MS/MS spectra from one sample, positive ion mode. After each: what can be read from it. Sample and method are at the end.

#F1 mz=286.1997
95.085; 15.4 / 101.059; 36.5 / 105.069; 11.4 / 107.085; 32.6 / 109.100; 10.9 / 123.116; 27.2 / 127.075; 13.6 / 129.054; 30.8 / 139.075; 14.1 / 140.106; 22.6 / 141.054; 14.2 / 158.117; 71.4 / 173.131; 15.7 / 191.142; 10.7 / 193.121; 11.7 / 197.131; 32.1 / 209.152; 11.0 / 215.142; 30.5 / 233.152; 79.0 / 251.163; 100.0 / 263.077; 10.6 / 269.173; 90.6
Composition C15H28NO4+; not identified further. tR 6.6 min.
Annotated peaks: 95.085 C7H11+ (C8H17NO4 lost); 101.059 C5H9O2+ (C10H19NO2 lost); 105.069 C8H9+ (C7H19NO4 lost); 107.085 C8H11+ (C7H17NO4 lost); 109.100 C8H13+ (C7H15NO4 lost); 123.116 C9H15+ (C6H13NO4 lost); 127.075 C7H11O2+ (C8H17NO2 lost); 129.054 C6H9O3+ (C9H19NO lost); 139.075 C8H11O2+ (C7H17NO2 lost); 141.054 C7H9O3+ (C8H19NO lost); 158.117 C8H16NO2+ (C7H12O2 lost); 173.131 C13H17+ (C2H11NO4 lost); 191.142 C13H19O+ (C2H9NO3 lost); 193.121 C12H17O2+ (C3H11NO2 lost); 197.131 C15H17+ (H11NO4 lost); 209.152 C13H21O2+ (C2H7NO2 lost); 215.142 C15H19O+ (H9NO3 lost); 233.152 C15H21O2+ (2 H2O + NH3 lost); 251.163 C15H23O3+ (H2O + NH3 lost); 269.173 C15H25O4+ (NH3 lost)

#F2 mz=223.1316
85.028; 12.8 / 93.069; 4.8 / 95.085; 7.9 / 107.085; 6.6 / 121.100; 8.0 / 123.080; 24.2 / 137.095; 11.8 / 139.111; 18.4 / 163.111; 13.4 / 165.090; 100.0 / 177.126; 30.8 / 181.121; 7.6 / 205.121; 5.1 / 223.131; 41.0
Composition C13H19O3+; not identified further. tR 6.6 min.
Annotated peaks: 85.028 C4H5O2+ (C9H14O lost); 93.069 C7H9+ (C6H10O3 lost); 95.085 C7H11+ (C6H8O3 lost); 107.085 C8H11+ (C5H8O3 lost); 121.100 C9H13+ (C4H6O3 lost); 123.080 C8H11O+ (C5H8O2 lost); 137.095 C9H13O+ (C4H6O2 lost); 139.111 C9H15O+ (C4H4O2 lost); 163.111 C11H15O+ (C2H4O2 lost); 165.090 C10H13O2+ (C3H6O lost); 177.126 C12H17O+ (CH2O2 lost); 181.121 C11H17O2+ (C2H2O lost); 205.121 C13H17O2+ (H2O lost); 223.131 C13H19O3+ precursor

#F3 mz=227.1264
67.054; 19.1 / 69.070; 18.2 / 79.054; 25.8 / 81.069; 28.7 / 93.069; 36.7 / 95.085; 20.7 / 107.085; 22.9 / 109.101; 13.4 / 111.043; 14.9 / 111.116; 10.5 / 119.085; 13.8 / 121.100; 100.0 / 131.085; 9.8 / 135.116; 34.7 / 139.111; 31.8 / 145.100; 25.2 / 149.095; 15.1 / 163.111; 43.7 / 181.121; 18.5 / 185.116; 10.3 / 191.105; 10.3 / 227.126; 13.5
Composition C12H19O4+; not identified further. tR 6.6 min.
Annotated peaks: 67.054 C5H7+ (C7H12O4 lost); 69.070 C5H9+ (C7H10O4 lost); 79.054 C6H7+ (C6H12O4 lost); 81.069 C6H9+ (C6H10O4 lost); 93.069 C7H9+ (C5H10O4 lost); 95.085 C7H11+ (C5H8O4 lost); 107.085 C8H11+ (C4H8O4 lost); 109.101 C8H13+ (C4H6O4 lost); 111.043 C6H7O2+ (C6H12O2 lost); 111.116 C8H15+ (C4H4O4 lost); 119.085 C9H11+ (C3H8O4 lost); 121.100 C9H13+ (C3H6O4 lost); 131.085 C10H11+ (C2H8O4 lost); 135.116 C10H15+ (C2H4O4 lost); 139.111 C9H15O+ (C3H4O3 lost); 145.100 C11H13+ (CH6O4 lost); 149.095 C10H13O+ (C2H6O3 lost); 163.111 C11H15O+ (CH2O2 + H2O lost); 181.121 C11H17O2+ (CH2O2 lost); 185.116 C10H17O3+ (C2H2O lost); 191.105 C12H15O2+ (2 H2O lost); 227.126 C12H19O4+ precursor

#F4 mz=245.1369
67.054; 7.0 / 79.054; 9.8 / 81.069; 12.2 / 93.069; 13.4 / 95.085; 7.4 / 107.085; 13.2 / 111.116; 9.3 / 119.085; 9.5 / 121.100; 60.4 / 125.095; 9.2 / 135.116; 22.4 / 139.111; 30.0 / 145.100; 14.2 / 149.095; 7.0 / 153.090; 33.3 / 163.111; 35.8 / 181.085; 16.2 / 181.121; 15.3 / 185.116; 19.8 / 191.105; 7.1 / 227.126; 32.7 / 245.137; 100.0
Composition C12H21O5+; not identified further. tR 6.6 min.
Annotated peaks: 67.054 C5H7+ (C7H14O5 lost); 79.054 C6H7+ (C6H14O5 lost); 81.069 C6H9+ (C6H12O5 lost); 93.069 C7H9+ (C5H12O5 lost); 95.085 C7H11+ (C5H10O5 lost); 107.085 C8H11+ (C4H10O5 lost); 111.116 C8H15+ (C4H6O5 lost); 119.085 C9H11+ (C3H10O5 lost); 121.100 C9H13+ (C3H8O5 lost); 125.095 C8H13O+ (C4H8O4 lost); 135.116 C10H15+ (C2H6O5 lost); 139.111 C9H15O+ (C3H6O4 lost); 145.100 C11H13+ (CH8O5 lost); 149.095 C10H13O+ (C2H8O4 lost); 153.090 C9H13O2+ (C3H8O3 lost); 163.111 C11H15O+ (CH6O4 lost); 181.085 C10H13O3+ (C2H8O2 lost); 181.121 C11H17O2+ (CH2O2 + H2O lost); 185.116 C10H17O3+ (C2H4O2 lost); 191.105 C12H15O2+ (3 H2O lost); 227.126 C12H19O4+ (H2O lost); 245.137 C12H21O5+ precursor

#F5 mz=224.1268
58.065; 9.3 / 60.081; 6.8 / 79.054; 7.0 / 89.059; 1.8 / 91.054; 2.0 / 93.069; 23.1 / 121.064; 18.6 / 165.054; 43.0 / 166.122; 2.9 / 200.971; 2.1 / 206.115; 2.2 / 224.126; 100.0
Composition C12H18NO3+; not identified further. tR 6.6 min.
Annotated peaks: 58.065 C3H8N+ (C9H10O3 lost); 60.081 C3H10N+ (C9H8O3 lost); 79.054 C6H7+ (C6H11NO3 lost); 91.054 C7H7+ (C5H11NO3 lost); 93.069 C7H9+ (C5H9NO3 lost); 121.064 C8H9O+ (C4H9NO2 lost); 165.054 C9H9O3+ (C3H9N lost); 166.122 C10H16NO+ (C2H2O2 lost); 206.115 C12H16NO2+ (H2O lost); 224.126 C12H18NO3+ precursor

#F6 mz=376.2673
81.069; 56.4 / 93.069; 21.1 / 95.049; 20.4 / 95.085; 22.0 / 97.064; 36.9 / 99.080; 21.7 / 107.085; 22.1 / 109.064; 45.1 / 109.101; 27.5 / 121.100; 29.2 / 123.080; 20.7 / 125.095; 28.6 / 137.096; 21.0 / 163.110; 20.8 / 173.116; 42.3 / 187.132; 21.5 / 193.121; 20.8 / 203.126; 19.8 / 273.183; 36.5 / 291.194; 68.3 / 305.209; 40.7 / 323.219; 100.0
C19H38NO6+; most likely C19H34O6 as [M+NH4]+. No structure assigned. tR 6.6 min.
Annotated peaks: 81.069 C6H9+; 93.069 C7H9+; 95.049 C6H7O+; 95.085 C7H11+; 97.064 C6H9O+; 99.080 C6H11O+; 107.085 C8H11+; 109.064 C7H9O+; 109.101 C8H13+; 121.100 C9H13+; 123.080 C8H11O+; 125.095 C8H13O+; 137.096 C9H13O+; 163.110 C11H15O+; 173.116 C9H17O3+; 187.132 C10H19O3+ (C9H19NO3 lost); 193.121 C12H17O2+ (C7H21NO4 lost); 203.126 C10H19O4+ (C9H19NO2 lost); 273.183 C18H25O2+ (CH13NO4 lost); 291.194 C18H27O3+ (CH11NO3 lost); 305.209 C19H29O3+ (H9NO3 lost); 323.219 C19H31O4+ (2 H2O + NH3 lost)

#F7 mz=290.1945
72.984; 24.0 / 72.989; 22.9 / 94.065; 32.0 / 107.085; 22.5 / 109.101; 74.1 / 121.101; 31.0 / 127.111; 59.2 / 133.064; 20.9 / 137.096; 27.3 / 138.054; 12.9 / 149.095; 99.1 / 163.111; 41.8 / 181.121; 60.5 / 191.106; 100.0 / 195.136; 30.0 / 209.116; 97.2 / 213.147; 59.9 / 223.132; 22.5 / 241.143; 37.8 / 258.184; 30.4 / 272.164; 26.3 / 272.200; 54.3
Composition C14H28NO5+; not identified further. tR 6.6 min.
Annotated peaks: 107.085 C8H11+ (C6H17NO5 lost); 109.101 C8H13+ (C6H15NO5 lost); 121.101 C9H13+ (C5H15NO5 lost); 127.111 C8H15O+ (C6H13NO4 lost); 133.064 C9H9O+ (C5H19NO4 lost); 137.096 C9H13O+ (C5H15NO4 lost); 149.095 C10H13O+ (C4H15NO4 lost); 163.111 C11H15O+ (C3H13NO4 lost); 181.121 C11H17O2+ (C3H11NO3 lost); 191.106 C12H15O2+ (C2H13NO3 lost); 195.136 C12H19O2+ (C2H9NO3 lost); 209.116 C12H17O3+ (C2H11NO2 lost); 213.147 C12H21O3+ (C2H7NO2 lost); 223.132 C13H19O3+ (CH9NO2 lost); 241.143 C13H21O4+ (CH7NO lost)

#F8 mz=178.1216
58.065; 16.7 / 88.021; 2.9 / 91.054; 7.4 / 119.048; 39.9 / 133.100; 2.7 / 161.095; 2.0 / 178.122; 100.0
Composition C11H16NO+; not identified further. Likely class: Benzene and substituted derivatives. tR 6.6 min.
Candidates for C11H16NO [M]+, with the chance of each: (3-formylphenyl)methyl-trimethylazanium, C[N+](C)(C)Cc1cccc(C=O)c1: 18%; (2-formylphenyl)methyl-trimethylazanium, C[N+](C)(C)Cc1ccccc1C=O: 18%; trimethyl(phenacyl)azanium, C[N+](C)(C)CC(=O)c1ccccc1: 16%; (4-formylphenyl)methyl-trimethylazanium, C[N+](C)(C)Cc1ccc(C=O)cc1: 4%; something else: 44%
Annotated peaks: 58.065 C3H8N+ (C8H8O lost); 91.054 C7H7+ (C4H9NO lost); 119.048 C8H7O+ (C3H9N lost); 133.100 C10H13+ (CH3NO lost); 161.095 C11H13O+ (NH3 lost); 178.122 C11H16NO+ precursor

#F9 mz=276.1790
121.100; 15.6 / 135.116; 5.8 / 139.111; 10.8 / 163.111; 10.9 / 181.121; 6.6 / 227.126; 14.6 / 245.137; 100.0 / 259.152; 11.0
Composition C13H26NO5+; not identified further. tR 6.6 min.
Annotated peaks: 121.100 C9H13+ (C4H13NO5 lost); 135.116 C10H15+ (C3H11NO5 lost); 139.111 C9H15O+ (C4H11NO4 lost); 163.111 C11H15O+ (C2H11NO4 lost); 181.121 C11H17O2+ (C2H9NO3 lost); 227.126 C12H19O4+ (CH7NO lost); 245.137 C12H21O5+ (CH5N lost); 259.152 C13H23O5+ (NH3 lost)

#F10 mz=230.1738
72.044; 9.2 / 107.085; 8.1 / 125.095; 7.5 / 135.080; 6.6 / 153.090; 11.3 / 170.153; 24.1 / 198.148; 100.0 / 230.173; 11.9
C12H24NO3+; most likely C12H23NO3 as [M+H]+. No structure assigned. tR 6.6 min.
Annotated peaks: 72.044 C3H6NO+ (C9H18O2 lost); 107.085 C8H11+ (C4H13NO3 lost); 125.095 C8H13O+ (C4H11NO2 lost); 135.080 C9H11O+ (C3H13NO2 lost); 153.090 C9H13O2+ (C3H11NO lost); 170.153 C10H20NO+ (C2H4O2 lost); 198.148 C11H20NO2+ (CH4O lost); 230.173 C12H24NO3+ precursor

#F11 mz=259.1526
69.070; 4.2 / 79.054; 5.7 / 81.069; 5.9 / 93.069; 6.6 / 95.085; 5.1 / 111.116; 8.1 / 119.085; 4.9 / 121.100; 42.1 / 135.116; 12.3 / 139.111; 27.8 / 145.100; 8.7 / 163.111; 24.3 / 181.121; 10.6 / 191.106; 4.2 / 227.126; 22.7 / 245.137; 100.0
C13H23O5+; most likely C13H22O5 as [M+H]+. No structure assigned. tR 6.7 min.
Annotated peaks: 69.070 C5H9+ (C8H14O5 lost); 79.054 C6H7+ (C7H16O5 lost); 81.069 C6H9+ (C7H14O5 lost); 93.069 C7H9+ (C6H14O5 lost); 95.085 C7H11+ (C6H12O5 lost); 111.116 C8H15+ (C5H8O5 lost); 119.085 C9H11+ (C4H12O5 lost); 121.100 C9H13+ (C4H10O5 lost); 135.116 C10H15+ (C3H8O5 lost); 139.111 C9H15O+ (C4H8O4 lost); 145.100 C11H13+ (C2H10O5 lost); 163.111 C11H15O+ (C2H8O4 lost); 181.121 C11H17O2+ (C2H6O3 lost); 191.106 C12H15O2+ (CH8O3 lost); 227.126 C12H19O4+ (CH4O lost); 245.137 C12H21O5+ (CH2 lost)

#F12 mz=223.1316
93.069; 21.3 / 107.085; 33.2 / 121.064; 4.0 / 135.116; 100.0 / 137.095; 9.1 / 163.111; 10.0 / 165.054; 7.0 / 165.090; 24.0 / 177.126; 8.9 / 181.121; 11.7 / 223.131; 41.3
C13H19O3+; most likely C13H18O3 as [M+H]+. No structure assigned. tR 6.7 min.
Annotated peaks: 93.069 C7H9+ (C6H10O3 lost); 107.085 C8H11+ (C5H8O3 lost); 121.064 C8H9O+ (C5H10O2 lost); 135.116 C10H15+ (C3H4O3 lost); 137.095 C9H13O+ (C4H6O2 lost); 163.111 C11H15O+ (C2H4O2 lost); 165.054 C9H9O3+ (C4H10 lost); 165.090 C10H13O2+ (C3H6O lost); 177.126 C12H17O+ (CH2O2 lost); 181.121 C11H17O2+ (C2H2O lost); 223.131 C13H19O3+ precursor

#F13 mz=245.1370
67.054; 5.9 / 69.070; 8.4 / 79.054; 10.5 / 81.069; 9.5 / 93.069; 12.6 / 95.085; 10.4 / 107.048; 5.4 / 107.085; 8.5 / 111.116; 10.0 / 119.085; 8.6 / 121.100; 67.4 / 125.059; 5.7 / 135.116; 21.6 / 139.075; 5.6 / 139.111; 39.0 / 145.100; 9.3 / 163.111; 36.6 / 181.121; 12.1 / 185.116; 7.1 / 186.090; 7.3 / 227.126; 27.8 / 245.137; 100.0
Composition C12H21O5+; not identified further. Co-elutes with F9, which gives this ion as a fragment: possibly formed in the source. tR 6.7 min.
Annotated peaks: 67.054 C5H7+ (C7H14O5 lost); 69.070 C5H9+ (C7H12O5 lost); 79.054 C6H7+ (C6H14O5 lost); 81.069 C6H9+ (C6H12O5 lost); 93.069 C7H9+ (C5H12O5 lost); 95.085 C7H11+ (C5H10O5 lost); 107.048 C7H7O+ (C5H14O4 lost); 107.085 C8H11+ (C4H10O5 lost); 111.116 C8H15+ (C4H6O5 lost); 119.085 C9H11+ (C3H10O5 lost); 121.100 C9H13+ (C3H8O5 lost); 125.059 C7H9O2+ (C5H12O3 lost); 135.116 C10H15+ (C2H6O5 lost); 139.075 C8H11O2+ (C4H10O3 lost); 139.111 C9H15O+ (C3H6O4 lost); 145.100 C11H13+ (CH8O5 lost); 163.111 C11H15O+ (CH6O4 lost); 181.121 C11H17O2+ (CH2O2 + H2O lost); 185.116 C10H17O3+ (C2H4O2 lost); 227.126 C12H19O4+ (H2O lost); 245.137 C12H21O5+ precursor

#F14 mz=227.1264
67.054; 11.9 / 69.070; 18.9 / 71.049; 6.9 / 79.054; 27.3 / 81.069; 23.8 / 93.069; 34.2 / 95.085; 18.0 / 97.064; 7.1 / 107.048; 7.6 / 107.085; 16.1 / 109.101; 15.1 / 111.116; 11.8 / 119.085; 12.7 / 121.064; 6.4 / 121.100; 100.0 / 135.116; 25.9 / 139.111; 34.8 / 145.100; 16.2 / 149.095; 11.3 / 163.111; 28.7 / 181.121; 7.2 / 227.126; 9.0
Composition C12H19O4+; not identified further. tR 6.7 min.
Annotated peaks: 67.054 C5H7+ (C7H12O4 lost); 69.070 C5H9+ (C7H10O4 lost); 71.049 C4H7O+ (C8H12O3 lost); 79.054 C6H7+ (C6H12O4 lost); 81.069 C6H9+ (C6H10O4 lost); 93.069 C7H9+ (C5H10O4 lost); 95.085 C7H11+ (C5H8O4 lost); 97.064 C6H9O+ (C6H10O3 lost); 107.048 C7H7O+ (C5H12O3 lost); 107.085 C8H11+ (C4H8O4 lost); 109.101 C8H13+ (C4H6O4 lost); 111.116 C8H15+ (C4H4O4 lost); 119.085 C9H11+ (C3H8O4 lost); 121.064 C8H9O+ (C4H10O3 lost); 121.100 C9H13+ (C3H6O4 lost); 135.116 C10H15+ (C2H4O4 lost); 139.111 C9H15O+ (C3H4O3 lost); 145.100 C11H13+ (CH6O4 lost); 149.095 C10H13O+ (C2H6O3 lost); 163.111 C11H15O+ (CH2O2 + H2O lost); 181.121 C11H17O2+ (CH2O2 lost); 227.126 C12H19O4+ precursor

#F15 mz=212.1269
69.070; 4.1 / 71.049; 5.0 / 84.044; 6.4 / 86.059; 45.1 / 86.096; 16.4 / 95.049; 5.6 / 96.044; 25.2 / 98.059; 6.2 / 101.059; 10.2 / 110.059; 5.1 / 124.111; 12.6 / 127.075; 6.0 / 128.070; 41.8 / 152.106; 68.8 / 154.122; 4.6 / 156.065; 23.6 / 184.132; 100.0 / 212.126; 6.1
Composition C11H18NO3+; not identified further. Likely class: Carboxylic acids and derivatives. tR 6.7 min.
Annotated peaks: 69.070 C5H9+ (C6H9NO3 lost); 71.049 C4H7O+ (C7H11NO2 lost); 84.044 C4H6NO+ (C7H12O2 lost); 86.059 C4H8NO+ (C7H10O2 lost); 86.096 C5H12N+ (C6H6O3 lost); 95.049 C6H7O+ (C5H11NO2 lost); 96.044 C5H6NO+ (C6H12O2 lost); 98.059 C5H8NO+ (C6H10O2 lost); 101.059 C5H9O2+ (C6H9NO lost); 110.059 C6H8NO+ (C5H10O2 lost); 124.111 C8H14N+ (C3H4O3 lost); 127.075 C7H11O2+ (C4H7NO lost); 128.070 C6H10NO2+ (C5H8O lost); 152.106 C9H14NO+ (C2H4O2 lost); 154.122 C9H16NO+ (C2H2O2 lost); 156.065 C7H10NO3+ (C4H8 lost); 184.132 C10H18NO2+ (CO lost); 212.126 C11H18NO3+ precursor

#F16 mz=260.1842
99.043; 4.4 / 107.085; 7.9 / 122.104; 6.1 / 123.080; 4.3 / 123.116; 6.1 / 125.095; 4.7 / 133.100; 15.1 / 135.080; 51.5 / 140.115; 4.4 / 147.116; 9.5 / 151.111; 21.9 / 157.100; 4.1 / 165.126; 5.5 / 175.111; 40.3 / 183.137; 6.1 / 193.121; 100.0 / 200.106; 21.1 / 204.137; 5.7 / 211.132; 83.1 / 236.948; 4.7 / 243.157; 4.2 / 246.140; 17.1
C13H26NO4+; most likely C13H22O4 as [M+NH4]+. No structure assigned. tR 6.7 min.
Annotated peaks: 99.043 C5H7O2+ (C8H19NO2 lost); 107.085 C8H11+ (C5H15NO4 lost); 123.080 C8H11O+ (C5H15NO3 lost); 123.116 C9H15+ (C4H11NO4 lost); 125.095 C8H13O+ (C5H13NO3 lost); 133.100 C10H13+ (C3H13NO4 lost); 135.080 C9H11O+ (C4H15NO3 lost); 147.116 C11H15+ (C2H11NO4 lost); 151.111 C10H15O+ (C3H11NO3 lost); 157.100 C12H13+ (CH13NO4 lost); 165.126 C11H17O+ (C2H9NO3 lost); 175.111 C12H15O+ (CH11NO3 lost); 183.137 C11H19O2+ (C2H7NO2 lost); 193.121 C12H17O2+ (CH9NO2 lost); 211.132 C12H19O3+ (CH7NO lost); 243.157 C13H23O4+ (NH3 lost)

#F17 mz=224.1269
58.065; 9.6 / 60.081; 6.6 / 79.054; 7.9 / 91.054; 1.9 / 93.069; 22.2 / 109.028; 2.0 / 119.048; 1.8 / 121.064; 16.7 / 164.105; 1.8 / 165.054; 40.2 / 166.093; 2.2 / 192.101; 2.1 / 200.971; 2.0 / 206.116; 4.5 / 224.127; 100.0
Composition C12H18NO3+; not identified further. tR 6.7 min.
Annotated peaks: 58.065 C3H8N+ (C9H10O3 lost); 60.081 C3H10N+ (C9H8O3 lost); 79.054 C6H7+ (C6H11NO3 lost); 91.054 C7H7+ (C5H11NO3 lost); 93.069 C7H9+ (C5H9NO3 lost); 109.028 C6H5O2+ (C6H13NO lost); 119.048 C8H7O+ (C4H11NO2 lost); 121.064 C8H9O+ (C4H9NO2 lost); 164.105 C10H14NO+ (C2H4O2 lost); 165.054 C9H9O3+ (C3H9N lost); 192.101 C11H14NO2+ (CH4O lost); 206.116 C12H16NO2+ (H2O lost); 224.127 C12H18NO3+ precursor

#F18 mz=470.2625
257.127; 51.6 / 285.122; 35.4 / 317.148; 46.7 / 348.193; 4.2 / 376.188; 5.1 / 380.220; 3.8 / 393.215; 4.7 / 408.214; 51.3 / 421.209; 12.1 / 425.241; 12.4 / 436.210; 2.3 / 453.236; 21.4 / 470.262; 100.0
Composition C26H36N3O5+; not identified further. tR 6.7 min.
Annotated peaks: 257.127 C15H17N2O2+; 285.122 C16H17N2O3+ (C10H19NO2 lost); 317.148 C17H21N2O4+ (C9H15NO lost); 348.193 C23H26NO2+ (C3H10N2O3 lost); 376.188 C24H26NO3+ (C2H10N2O2 lost); 380.220 C24H30NO3+ (C2H6N2O2 lost); 393.215 C24H29N2O3+ (C2H7NO2 lost); 408.214 C25H30NO4+ (CH6N2O lost); 421.209 C25H29N2O4+ (CH7NO lost); 425.241 C25H33N2O4+ (CH3NO lost); 453.236 C26H33N2O5+ (NH3 lost); 470.262 C26H36N3O5+ precursor

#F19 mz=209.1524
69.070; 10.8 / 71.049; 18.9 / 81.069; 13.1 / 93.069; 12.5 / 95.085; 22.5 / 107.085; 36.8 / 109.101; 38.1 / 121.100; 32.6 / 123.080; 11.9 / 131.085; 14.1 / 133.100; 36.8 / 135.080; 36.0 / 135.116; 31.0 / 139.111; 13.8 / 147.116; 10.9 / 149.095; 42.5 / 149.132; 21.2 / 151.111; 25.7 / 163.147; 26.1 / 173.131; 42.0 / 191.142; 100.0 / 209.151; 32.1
Composition C13H21O2+; not identified further. tR 6.8 min.
Annotated peaks: 69.070 C5H9+ (C8H12O2 lost); 71.049 C4H7O+ (C9H14O lost); 81.069 C6H9+ (C7H12O2 lost); 93.069 C7H9+ (C6H12O2 lost); 95.085 C7H11+ (C6H10O2 lost); 107.085 C8H11+ (C5H10O2 lost); 109.101 C8H13+ (C5H8O2 lost); 121.100 C9H13+ (C4H8O2 lost); 123.080 C8H11O+ (C5H10O lost); 131.085 C10H11+ (C3H10O2 lost); 133.100 C10H13+ (C3H8O2 lost); 135.080 C9H11O+ (C4H10O lost); 135.116 C10H15+ (C3H6O2 lost); 139.111 C9H15O+ (C4H6O lost); 147.116 C11H15+ (C2H6O2 lost); 149.095 C10H13O+ (C3H8O lost); 149.132 C11H17+ (C2H4O2 lost); 151.111 C10H15O+ (C3H6O lost); 163.147 C12H19+ (CH2O2 lost); 173.131 C13H17+ (2 H2O lost); 191.142 C13H19O+ (H2O lost); 209.151 C13H21O2+ precursor

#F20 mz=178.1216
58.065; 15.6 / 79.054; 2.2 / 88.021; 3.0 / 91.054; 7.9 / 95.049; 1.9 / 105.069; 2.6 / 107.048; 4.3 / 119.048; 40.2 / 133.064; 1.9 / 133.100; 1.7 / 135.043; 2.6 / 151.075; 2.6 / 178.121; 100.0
Composition C11H16NO+; not identified further. tR 6.8 min.
Candidates for C11H16NO [M]+, with the chance of each: (3-formylphenyl)methyl-trimethylazanium, C[N+](C)(C)Cc1cccc(C=O)c1: 17%; (2-formylphenyl)methyl-trimethylazanium, C[N+](C)(C)Cc1ccccc1C=O: 17%; trimethyl(phenacyl)azanium, C[N+](C)(C)CC(=O)c1ccccc1: 16%; (4-formylphenyl)methyl-trimethylazanium, C[N+](C)(C)Cc1ccc(C=O)cc1: 4%; something else: 46%
Annotated peaks: 58.065 C3H8N+ (C8H8O lost); 79.054 C6H7+ (C5H9NO lost); 91.054 C7H7+ (C4H9NO lost); 95.049 C6H7O+ (C5H9N lost); 105.069 C8H9+ (C3H7NO lost); 107.048 C7H7O+ (C4H9N lost); 119.048 C8H7O+ (C3H9N lost); 133.064 C9H9O+ (C2H7N lost); 133.100 C10H13+ (CH3NO lost); 178.121 C11H16NO+ precursor

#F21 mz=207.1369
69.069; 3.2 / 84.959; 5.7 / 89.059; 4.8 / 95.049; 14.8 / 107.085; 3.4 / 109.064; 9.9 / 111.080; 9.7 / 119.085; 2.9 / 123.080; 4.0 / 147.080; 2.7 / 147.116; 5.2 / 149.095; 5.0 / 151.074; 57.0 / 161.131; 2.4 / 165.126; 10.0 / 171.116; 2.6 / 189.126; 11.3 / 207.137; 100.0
Composition C13H19O2+; not identified further. tR 6.8 min.
Annotated peaks: 69.069 C5H9+ (C8H10O2 lost); 95.049 C6H7O+ (C7H12O lost); 107.085 C8H11+ (C5H8O2 lost); 109.064 C7H9O+ (C6H10O lost); 111.080 C7H11O+ (C6H8O lost); 119.085 C9H11+ (C4H8O2 lost); 123.080 C8H11O+ (C5H8O lost); 147.080 C10H11O+ (C3H8O lost); 147.116 C11H15+ (C2H4O2 lost); 149.095 C10H13O+ (C3H6O lost); 151.074 C9H11O2+ (C4H8 lost); 161.131 C12H17+ (CH2O2 lost); 165.126 C11H17O+ (C2H2O lost); 171.116 C13H15+ (2 H2O lost); 189.126 C13H17O+ (H2O lost); 207.137 C13H19O2+ precursor

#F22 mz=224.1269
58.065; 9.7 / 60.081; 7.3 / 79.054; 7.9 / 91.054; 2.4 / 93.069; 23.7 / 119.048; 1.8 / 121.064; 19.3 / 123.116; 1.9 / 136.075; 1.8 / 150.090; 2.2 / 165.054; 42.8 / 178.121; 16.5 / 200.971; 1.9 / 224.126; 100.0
Composition C12H18NO3+; not identified further. tR 6.8 min.
Annotated peaks: 58.065 C3H8N+ (C9H10O3 lost); 60.081 C3H10N+ (C9H8O3 lost); 79.054 C6H7+ (C6H11NO3 lost); 91.054 C7H7+ (C5H11NO3 lost); 93.069 C7H9+ (C5H9NO3 lost); 119.048 C8H7O+ (C4H11NO2 lost); 121.064 C8H9O+ (C4H9NO2 lost); 123.116 C9H15+ (C3H3NO3 lost); 136.075 C8H10NO+ (C4H8O2 lost); 150.090 C9H12NO+ (C3H6O2 lost); 165.054 C9H9O3+ (C3H9N lost); 178.121 C11H16NO+ (CH2O2 lost); 224.126 C12H18NO3+ precursor

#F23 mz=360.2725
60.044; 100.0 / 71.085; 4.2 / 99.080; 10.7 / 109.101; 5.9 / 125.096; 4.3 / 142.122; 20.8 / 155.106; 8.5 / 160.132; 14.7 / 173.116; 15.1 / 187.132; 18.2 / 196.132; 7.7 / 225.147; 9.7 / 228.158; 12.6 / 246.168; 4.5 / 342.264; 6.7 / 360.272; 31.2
C19H38NO5+; most likely C19H37NO5 as [M+H]+. No structure assigned. tR 6.8 min.
Annotated peaks: 60.044 C2H6NO+; 71.085 C5H11+; 99.080 C6H11O+; 109.101 C8H13+; 125.096 C8H13O+; 142.122 C8H16NO+; 155.106 C9H15O2+; 160.132 C8H18NO2+; 173.116 C9H17O3+ (C10H21NO2 lost); 187.132 C10H19O3+ (C9H19NO2 lost); 196.132 C11H18NO2+ (C8H20O3 lost); 228.158 C12H22NO3+ (C7H16O2 lost); 246.168 C12H24NO4+ (C7H14O lost); 360.272 C19H38NO5+ precursor

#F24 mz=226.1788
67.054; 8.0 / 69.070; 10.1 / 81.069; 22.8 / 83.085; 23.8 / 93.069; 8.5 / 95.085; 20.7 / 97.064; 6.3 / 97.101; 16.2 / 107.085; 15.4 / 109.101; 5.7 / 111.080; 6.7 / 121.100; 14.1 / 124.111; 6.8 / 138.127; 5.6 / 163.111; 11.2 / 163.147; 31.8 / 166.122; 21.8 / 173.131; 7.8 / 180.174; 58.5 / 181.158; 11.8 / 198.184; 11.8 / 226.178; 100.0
Composition C13H24NO2+; not identified further. tR 6.9 min.
Annotated peaks: 67.054 C5H7+ (C8H17NO2 lost); 69.070 C5H9+ (C8H15NO2 lost); 81.069 C6H9+ (C7H15NO2 lost); 83.085 C6H11+ (C7H13NO2 lost); 93.069 C7H9+ (C6H15NO2 lost); 95.085 C7H11+ (C6H13NO2 lost); 97.064 C6H9O+ (C7H15NO lost); 97.101 C7H13+ (C6H11NO2 lost); 107.085 C8H11+ (C5H13NO2 lost); 109.101 C8H13+ (C5H11NO2 lost); 111.080 C7H11O+ (C6H13NO lost); 121.100 C9H13+ (C4H11NO2 lost); 124.111 C8H14N+ (C5H10O2 lost); 138.127 C9H16N+ (C4H8O2 lost); 163.111 C11H15O+ (C2H9NO lost); 163.147 C12H19+ (CH5NO2 lost); 166.122 C10H16NO+ (C3H8O lost); 173.131 C13H17+ (2 H2O + NH3 lost); 180.174 C12H22N+ (CH2O2 lost); 181.158 C12H21O+ (CH3NO lost); 198.184 C12H24NO+ (CO lost); 226.178 C13H24NO2+ precursor

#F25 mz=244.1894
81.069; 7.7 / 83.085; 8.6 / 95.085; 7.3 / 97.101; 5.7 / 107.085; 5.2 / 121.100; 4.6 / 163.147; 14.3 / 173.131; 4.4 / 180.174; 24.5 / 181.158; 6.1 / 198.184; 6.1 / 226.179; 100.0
C13H26NO3+; most likely C13H25NO3 as [M+H]+. No structure assigned. Likely class: Fatty Acyls. tR 6.9 min.
Candidates for C13H25NO3 [M+H]+, with the chance of each: 13-amino-13-oxotridecanoic acid, NC(=O)CCCCCCCCCCCC(=O)O (in silico): 21%; something else: 79%
Annotated peaks: 81.069 C6H9+ (C7H17NO3 lost); 83.085 C6H11+ (C7H15NO3 lost); 95.085 C7H11+ (C6H15NO3 lost); 97.101 C7H13+ (C6H13NO3 lost); 107.085 C8H11+ (C5H15NO3 lost); 121.100 C9H13+ (C4H13NO3 lost); 163.147 C12H19+ (CH7NO3 lost); 173.131 C13H17+ (H9NO3 lost); 180.174 C12H22N+ (CH2O2 + H2O lost); 181.158 C12H21O+ (CH5NO2 lost); 198.184 C12H24NO+ (CH2O2 lost); 226.179 C13H24NO2+ (H2O lost)

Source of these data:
Listed for the study as a whole: environmental samples, Synechococcus
Instrument: Q Exactive Plus
Preparation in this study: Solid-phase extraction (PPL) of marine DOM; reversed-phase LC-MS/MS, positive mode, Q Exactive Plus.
Material: algal extract
Method: positive mode MS2, Q Exactive Plus
Study: DOM Inter-Laboratory-LCMS-2021-Lab030
Tags: DOM, Interlab study
